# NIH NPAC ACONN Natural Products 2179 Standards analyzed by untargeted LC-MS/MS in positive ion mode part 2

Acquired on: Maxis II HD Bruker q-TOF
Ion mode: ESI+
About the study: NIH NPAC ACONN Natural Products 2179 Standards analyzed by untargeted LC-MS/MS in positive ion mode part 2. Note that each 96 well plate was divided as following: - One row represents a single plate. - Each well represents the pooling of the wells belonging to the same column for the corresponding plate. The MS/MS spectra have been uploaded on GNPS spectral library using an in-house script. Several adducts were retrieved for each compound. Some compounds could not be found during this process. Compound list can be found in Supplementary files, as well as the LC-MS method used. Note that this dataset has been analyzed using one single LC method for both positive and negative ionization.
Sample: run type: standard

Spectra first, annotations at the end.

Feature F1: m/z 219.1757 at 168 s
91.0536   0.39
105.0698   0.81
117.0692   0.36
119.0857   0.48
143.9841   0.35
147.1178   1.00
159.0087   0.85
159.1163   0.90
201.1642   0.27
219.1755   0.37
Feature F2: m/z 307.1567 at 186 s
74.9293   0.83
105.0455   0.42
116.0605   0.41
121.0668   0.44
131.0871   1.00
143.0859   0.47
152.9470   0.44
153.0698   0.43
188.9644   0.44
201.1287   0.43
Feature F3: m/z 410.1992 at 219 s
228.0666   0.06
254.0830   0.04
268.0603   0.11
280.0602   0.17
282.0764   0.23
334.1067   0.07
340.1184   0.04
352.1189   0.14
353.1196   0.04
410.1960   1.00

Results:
F1 (219.1757): Ion formula C15H23O+; adduct and structure open.
F2 (307.1567): Ion formula C17H23O5+; adduct and structure open. Likely class: Prenol lipids. Estimated probability 0.95.
F3 (410.1992): Ion C24H28NO5+, likely [M+H]+ of C24H27NO5; structure open. Likely class: Quinolines and derivatives. Estimated probability 0.96.
Structure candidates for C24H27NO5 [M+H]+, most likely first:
CC(C)=CCc1c2c(c(O)c3c(=O)c4cccc(O)c4n(C)c13)CC(C(C)(C)O)O2 (0.26)
other (0.74)
